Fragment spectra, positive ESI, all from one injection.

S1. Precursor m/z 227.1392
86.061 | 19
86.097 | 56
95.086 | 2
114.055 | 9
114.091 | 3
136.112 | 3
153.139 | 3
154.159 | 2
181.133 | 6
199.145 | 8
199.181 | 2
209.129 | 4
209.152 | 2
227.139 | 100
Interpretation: Main product ions: 114.055 C5H8NO2+, 86.097 C5H12N+, 86.061 C4H8NO+. Likely formula C11H18N2O3 ([M+H]+, ion C11H19N2O3+). Likely class: Carboxylic acids and derivatives. Retention time: 0.3 min.
Ranked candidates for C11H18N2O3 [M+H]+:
CC(C)CC1NC(=O)C2C(O)CCN2C1=O 0.27
cyclo(L-Leu-L-4-Hyp), CC(C)CC1NC(=O)C2CC(O)CN2C1=O 0.12
cyclo(2-Hydroxy-Pro-Leu), CC(C)CC1NC(=O)C2(O)CCCN2C1=O 0.09
CCC(C)C1NC(=O)C2C(O)CCN2C1=O 0.06
CC(C)CC1N=C(O)C2CCC(O)N2C1=O 0.06
not listed 0.40

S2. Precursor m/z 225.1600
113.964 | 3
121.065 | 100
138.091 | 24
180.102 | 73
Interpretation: The ion is C12H21N2O2+. Likely class: Phenols. Retention time: 0.6 min.

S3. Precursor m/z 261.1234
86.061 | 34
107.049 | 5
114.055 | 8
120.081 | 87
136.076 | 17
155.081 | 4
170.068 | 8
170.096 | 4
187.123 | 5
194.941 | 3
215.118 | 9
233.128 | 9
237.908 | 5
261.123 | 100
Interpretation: Fragments: 215.118 C13H15N2O+, 120.081 C8H10N+, 114.055 C5H8NO2+, 86.061 C4H8NO+. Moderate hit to cyclo(-L-Phe-D-6-Hyp), C(c1ccccc1)C1NC(=O)C2(O)CCCN2C1=O; C14H16N2O3 as [M+H]+. The formula is firmer than the structure. Ambiguous: cyclo(Phe-4-Hyp) (O=C1NC(Cc2ccccc2)C(=O)N2CC(O)CC12) fits too. Compound class: Organic acids and derivatives / Carboxylic acids and derivatives. Retention time: 0.6 min.

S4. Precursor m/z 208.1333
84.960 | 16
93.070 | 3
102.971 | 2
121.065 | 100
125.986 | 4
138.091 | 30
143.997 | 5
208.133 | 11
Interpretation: The ion is C12H18NO2+. Likely class: Phenols. Retention time: 0.6 min.

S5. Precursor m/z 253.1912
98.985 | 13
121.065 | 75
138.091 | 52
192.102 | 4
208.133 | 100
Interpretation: The ion is C14H25N2O2+. Retention time: 0.7 min.

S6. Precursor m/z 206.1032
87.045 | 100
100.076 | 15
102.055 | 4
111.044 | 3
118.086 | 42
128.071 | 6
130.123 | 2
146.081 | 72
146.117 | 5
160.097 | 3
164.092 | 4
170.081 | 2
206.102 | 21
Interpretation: Main product ions: 146.081 C6H12NO3+, 118.086 C5H12NO2+, 100.076 C5H10NO+, 87.045 C4H7O2+. Likely formula C8H15NO5 ([M+H]+, ion C8H16NO5+). Likely class: Carboxylic acids and derivatives. Retention time: 0.8 min.

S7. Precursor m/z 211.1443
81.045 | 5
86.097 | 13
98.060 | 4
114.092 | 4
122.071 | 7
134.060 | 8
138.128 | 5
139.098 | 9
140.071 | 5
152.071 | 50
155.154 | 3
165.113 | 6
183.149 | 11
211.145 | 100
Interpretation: Likely formula C11H18N2O2 ([M+H]+, ion C11H19N2O2+). Likely class: Carboxylic acids and derivatives. Retention time: 0.8 min.
Ranked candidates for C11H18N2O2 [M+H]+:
Cyclo(proline-leucine), CC(C)CC1NC(=O)C2CCCN2C1=O 0.36
not listed 0.64

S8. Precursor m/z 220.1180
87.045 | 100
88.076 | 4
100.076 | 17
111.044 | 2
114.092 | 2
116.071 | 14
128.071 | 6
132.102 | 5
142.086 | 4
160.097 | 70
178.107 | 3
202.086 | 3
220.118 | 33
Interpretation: Likely formula C9H17NO5 ([M+H]+, ion C9H18NO5+). Likely class: Carboxylic acids and derivatives. Retention time: 0.9 min.

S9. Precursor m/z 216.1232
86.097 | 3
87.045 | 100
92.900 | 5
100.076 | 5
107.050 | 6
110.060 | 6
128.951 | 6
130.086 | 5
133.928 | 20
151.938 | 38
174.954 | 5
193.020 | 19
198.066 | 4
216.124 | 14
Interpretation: The ion is C10H18NO4+. Retention time: 0.9 min.

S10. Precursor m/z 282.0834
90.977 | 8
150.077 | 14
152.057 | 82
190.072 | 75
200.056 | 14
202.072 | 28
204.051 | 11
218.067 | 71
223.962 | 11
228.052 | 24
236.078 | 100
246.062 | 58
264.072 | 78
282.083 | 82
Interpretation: Assigned ions: 264.072 C10H10N5O4+, 236.078 C9H10N5O3+, 190.072 C8H8N5O+, 152.057 C5H6N5O+. Likely formula C10H11N5O5 ([M+H]+, ion C10H12N5O5+). Likely class: Carboxylic acids and derivatives. Retention time: 1.0 min.
Ranked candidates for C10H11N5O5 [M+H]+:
2-[(6-oxo-1,7-dihydropurin-2-yl)amino]pentanedioic acid, O=C(O)CCC(Nc1nc2nc[nH]c2c(=O)[nH]1)C(=O)O 0.44
Nc1nc2c(nc3n2C2OC(C3O)C(O)C2O)c(=O)[nH]1 0.13
not listed 0.43

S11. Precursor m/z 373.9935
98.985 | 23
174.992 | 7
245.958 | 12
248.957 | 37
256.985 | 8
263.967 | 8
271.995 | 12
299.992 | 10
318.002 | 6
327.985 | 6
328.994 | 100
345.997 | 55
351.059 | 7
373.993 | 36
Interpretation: Unknown. Retention time: 1.0 min.

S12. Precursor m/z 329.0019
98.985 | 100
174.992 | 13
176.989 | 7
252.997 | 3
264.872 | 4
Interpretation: Likely formula C10H14N2O4S2 ([M+K]+, ion C10H14KN2O4S2+). Likely class: Benzene and substituted derivatives. Retention time: 1.1 min.

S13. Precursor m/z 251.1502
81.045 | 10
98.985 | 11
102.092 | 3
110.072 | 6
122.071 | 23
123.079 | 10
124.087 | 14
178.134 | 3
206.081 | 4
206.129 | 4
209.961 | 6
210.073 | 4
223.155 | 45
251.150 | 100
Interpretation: Likely formula C12H18N4O2 ([M+H]+, ion C12H19N4O2+). Likely class: Diazines. Retention time: 1.2 min.
Ranked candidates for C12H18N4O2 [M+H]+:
CC(=CCCO)N(C=O)Cc1cnc(C)nc1N 0.19
CCC(=O)C(C)N(C=O)Cc1cnc(C)nc1N (in silico) 0.09
not listed 0.72

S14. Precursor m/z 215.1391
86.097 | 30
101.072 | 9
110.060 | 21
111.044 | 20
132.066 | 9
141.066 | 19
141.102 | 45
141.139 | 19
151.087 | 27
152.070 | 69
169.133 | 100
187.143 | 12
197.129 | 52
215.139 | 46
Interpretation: Assigned ions: 197.129 C10H17N2O2+, 169.133 C9H17N2O+, 152.070 C8H10NO2+. Likely formula C10H18N2O3 ([M+H]+, ion C10H19N2O3+). Retention time: 1.6 min.
Ranked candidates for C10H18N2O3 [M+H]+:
CC(C)CC1NC(=O)C(C(C)O)NC1=O 0.17
3-butan-2-yl-6-(1-hydroxyethyl)piperazine-2,5-dione, CCC(C)C1NC(=O)C(C(C)O)NC1=O (in silico) 0.05
not listed 0.78

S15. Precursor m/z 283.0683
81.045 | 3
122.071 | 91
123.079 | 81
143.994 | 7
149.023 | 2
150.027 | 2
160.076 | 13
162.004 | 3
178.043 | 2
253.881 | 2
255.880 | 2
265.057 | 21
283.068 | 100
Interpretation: Likely formula C11H14N4OS2 ([M+H]+, ion C11H15N4OS2+). Retention time: 1.6 min.
Ranked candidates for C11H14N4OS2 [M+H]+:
Cc1ncc(Cn2c(C)c(CO)sc2=S)c(N)n1 (in silico) 0.23
not listed 0.77

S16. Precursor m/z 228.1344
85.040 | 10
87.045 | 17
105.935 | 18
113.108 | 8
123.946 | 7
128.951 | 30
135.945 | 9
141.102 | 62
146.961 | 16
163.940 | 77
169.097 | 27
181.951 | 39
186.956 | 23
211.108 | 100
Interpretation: Main product ions: 211.108 C10H15N2O3+, 169.097 C8H13N2O2+, 141.102 C7H13N2O+, 113.108 C6H13N2+, 87.045 C4H7O2+, 85.040 C3H5N2O+. Likely formula C10H17N3O3 ([M+H]+, ion C10H18N3O3+). Likely class: Carboxylic acids and derivatives. Retention time: 1.9 min.
Ranked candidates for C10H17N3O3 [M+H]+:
CC(C)CC1NC(=O)C(CC(N)=O)NC1=O 0.22
Cordycedipeptide A, CCC(C)C1NC(=O)C(CC(N)=O)NC1=O 0.09
not listed 0.69

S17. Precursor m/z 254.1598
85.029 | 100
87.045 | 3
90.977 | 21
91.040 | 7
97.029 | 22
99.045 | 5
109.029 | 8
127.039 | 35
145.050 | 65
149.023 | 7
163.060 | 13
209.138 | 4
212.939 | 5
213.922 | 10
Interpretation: Assigned ions: 127.039 C6H7O3+, 109.029 C6H5O2+, 97.029 C5H5O2+, 85.029 C4H5O2+. Likely formula C10H20O6 ([M+NH4]+, ion C10H24NO6+). Retention time: 2.2 min.
Ranked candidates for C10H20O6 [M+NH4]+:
Butyl-a-glucopyranoside, CCCCOC1OC(CO)C(O)C(O)C1O 0.15
2-butan-2-yloxy-6-(hydroxymethyl)oxane-3,4,5-triol, CCC(C)OC1OC(CO)C(O)C(O)C1O 0.09
2-(hydroxymethyl)-6-(2-methylpropoxy)oxane-3,4,5-triol, CC(C)COC1OC(CO)C(O)C(O)C1O 0.07
n-butyl-beta-d-fructopyranoside, CCCCOC1(CO)OCC(O)C(O)C1O 0.03
not listed 0.66

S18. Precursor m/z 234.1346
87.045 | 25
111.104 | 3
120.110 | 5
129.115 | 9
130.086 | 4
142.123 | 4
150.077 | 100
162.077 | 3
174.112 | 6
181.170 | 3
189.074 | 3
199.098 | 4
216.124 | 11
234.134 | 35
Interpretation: Peaks explained: 216.124 C11H14N5+, 199.098 C11H11N4+, 150.077 C6H8N5+. Likely formula C11H15N5O ([M+H]+, ion C11H16N5O+). Likely class: Imidazopyrimidines. Retention time: 2.4 min.
Ranked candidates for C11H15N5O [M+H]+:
2-methyl-4-[(9-methylpurin-6-yl)amino]but-2-en-1-ol, CC(=CCNc1ncnc2c1ncn2C)CO 0.30
2-methyl-4-[(7-methylpurin-6-yl)amino]but-2-en-1-ol, CC(=CCNc1ncnc2ncn(C)c12)CO 0.04
CC(=CCNc1ncn(C)c2ncnc1-2)CO (in silico) 0.04
CC(=CCN(C)c1ncnc2nc[nH]c12)CO (in silico) 0.03
not listed 0.59

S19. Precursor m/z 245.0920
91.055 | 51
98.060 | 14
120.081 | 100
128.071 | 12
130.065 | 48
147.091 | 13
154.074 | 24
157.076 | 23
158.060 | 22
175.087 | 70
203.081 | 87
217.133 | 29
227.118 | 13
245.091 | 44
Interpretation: Peaks explained: 203.081 C11H11N2O2+, 175.087 C10H11N2O+, 120.081 C8H10N+, 91.055 C7H7+. The ion is C13H13N2O3+. Retention time: 2.4 min.

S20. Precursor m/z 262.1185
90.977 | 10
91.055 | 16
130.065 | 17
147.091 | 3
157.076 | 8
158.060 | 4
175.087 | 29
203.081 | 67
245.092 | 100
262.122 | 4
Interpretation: The ion is C13H16N3O3+. Retention time: 2.5 min.

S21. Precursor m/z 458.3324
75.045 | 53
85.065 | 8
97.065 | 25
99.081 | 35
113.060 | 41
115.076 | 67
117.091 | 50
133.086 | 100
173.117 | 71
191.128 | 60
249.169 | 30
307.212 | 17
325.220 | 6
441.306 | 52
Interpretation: Likely formula C21H44O9 ([M+NH4]+, ion C21H48NO9+). Likely class: Organooxygen compounds. Retention time: 2.6 min.

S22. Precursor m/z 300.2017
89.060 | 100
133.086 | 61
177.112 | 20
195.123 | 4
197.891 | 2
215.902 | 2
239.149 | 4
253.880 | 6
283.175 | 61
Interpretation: Best structure, with high confidence: Hexaethylene glycol, OCCOCCOCCOCCOCCOCCO (C12H26O7, [M+NH4]+). Likely class: Organooxygen compounds. Retention time: 2.6 min.
Ranked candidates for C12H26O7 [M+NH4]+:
Hexaethylene glycol, OCCOCCOCCOCCOCCOCCO 0.94
not listed 0.06

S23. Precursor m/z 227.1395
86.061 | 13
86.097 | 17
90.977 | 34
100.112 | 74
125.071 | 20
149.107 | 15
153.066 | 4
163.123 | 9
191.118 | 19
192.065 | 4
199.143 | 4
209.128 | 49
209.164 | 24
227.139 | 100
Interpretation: Likely formula C11H18N2O3 ([M+H]+, ion C11H19N2O3+). Retention time: 2.6 min.

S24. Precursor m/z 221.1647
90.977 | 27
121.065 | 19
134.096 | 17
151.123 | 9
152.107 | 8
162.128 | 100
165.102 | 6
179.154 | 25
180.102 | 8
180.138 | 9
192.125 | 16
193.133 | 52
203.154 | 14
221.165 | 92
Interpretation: Likely formula C13H20N2O ([M+H]+, ion C13H21N2O+). Retention time: 2.7 min.
Ranked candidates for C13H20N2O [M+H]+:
CCc1cc(CC)c(NC(C)=O)c(C)c1N (in silico) 0.08
CCc1cc(C)c(NC(C)=O)c(CC)c1N (in silico) 0.06
not listed 0.86

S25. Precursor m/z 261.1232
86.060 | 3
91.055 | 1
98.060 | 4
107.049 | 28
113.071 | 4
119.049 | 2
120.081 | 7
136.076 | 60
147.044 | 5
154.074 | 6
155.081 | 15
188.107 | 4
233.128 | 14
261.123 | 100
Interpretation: C14H16N2O3, [M+H]+: cyclo(tyrosyl-prolyl) or an isomer (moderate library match). O=C1C(Cc2ccc(O)cc2)N=C(O)C2CCCN12. Retention time: 2.7 min.

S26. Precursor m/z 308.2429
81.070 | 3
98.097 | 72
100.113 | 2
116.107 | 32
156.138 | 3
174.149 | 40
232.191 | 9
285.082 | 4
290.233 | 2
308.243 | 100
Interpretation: Likely formula C15H33NO5 ([M+H]+, ion C15H34NO5+). Retention time: 2.7 min.

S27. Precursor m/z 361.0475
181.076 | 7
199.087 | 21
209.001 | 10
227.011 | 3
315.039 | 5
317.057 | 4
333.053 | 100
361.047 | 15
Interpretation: Unassigned. Retention time: 2.7 min.

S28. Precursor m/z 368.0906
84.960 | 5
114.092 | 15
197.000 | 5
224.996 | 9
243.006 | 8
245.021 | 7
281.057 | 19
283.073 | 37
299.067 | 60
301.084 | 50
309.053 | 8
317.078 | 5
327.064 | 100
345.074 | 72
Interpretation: Not annotated. Retention time: 2.8 min.

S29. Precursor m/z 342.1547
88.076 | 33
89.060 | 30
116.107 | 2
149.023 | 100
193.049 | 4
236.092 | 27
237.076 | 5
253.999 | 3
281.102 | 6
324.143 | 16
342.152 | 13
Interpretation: Likely formula C16H23NO7 ([M+H]+, ion C16H24NO7+). Likely class: Benzene and substituted derivatives. Retention time: 2.8 min.
Ranked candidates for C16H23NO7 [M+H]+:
O=C(OCCNCCO)c1ccccc1C(=O)OCCOCCO (in silico) 0.14
O=C(OCCNCCO)c1ccc(C(=O)OCCOCCO)cc1 (in silico) 0.03
not listed 0.83

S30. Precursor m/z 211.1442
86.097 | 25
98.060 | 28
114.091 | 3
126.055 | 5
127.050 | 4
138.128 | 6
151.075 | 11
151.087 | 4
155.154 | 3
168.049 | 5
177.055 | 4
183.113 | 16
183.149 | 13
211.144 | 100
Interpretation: The ion is C11H19N2O2+. Retention time: 2.8 min.

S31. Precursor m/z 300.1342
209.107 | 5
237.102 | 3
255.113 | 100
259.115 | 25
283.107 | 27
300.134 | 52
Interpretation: Likely formula C16H17N3O3 ([M+H]+, ion C16H18N3O3+). Retention time: 2.9 min.

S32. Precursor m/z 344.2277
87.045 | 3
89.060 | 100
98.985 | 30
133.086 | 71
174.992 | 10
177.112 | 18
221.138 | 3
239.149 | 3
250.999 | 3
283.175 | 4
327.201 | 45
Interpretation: Best structure, with high confidence: heptaethylene glycol, OCCOCCOCCOCCOCCOCCOCCO (C14H30O8, [M+NH4]+). Likely class: Organooxygen compounds. Retention time: 2.9 min.
Ranked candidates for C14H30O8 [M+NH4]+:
heptaethylene glycol, OCCOCCOCCOCCOCCOCCOCCO 0.94
not listed 0.06

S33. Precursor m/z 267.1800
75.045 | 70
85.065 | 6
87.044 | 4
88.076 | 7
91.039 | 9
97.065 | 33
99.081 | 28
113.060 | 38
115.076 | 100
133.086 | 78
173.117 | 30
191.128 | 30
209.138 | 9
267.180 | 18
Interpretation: Assigned ions: 133.086 C6H13O3+, 115.076 C6H11O2+, 113.060 C6H9O2+, 75.045 C3H7O2+. The ion is C12H27O6+. Retention time: 2.9 min.

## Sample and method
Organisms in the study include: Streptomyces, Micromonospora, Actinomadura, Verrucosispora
Instrument: Q Exactive
Sample metadata: time: 7 days; strain: PTE-005; medium: medium A1; extract: ethyl acetate; material: bacterial culture crude extract; method: Q Exactive, C18, positive mode
Data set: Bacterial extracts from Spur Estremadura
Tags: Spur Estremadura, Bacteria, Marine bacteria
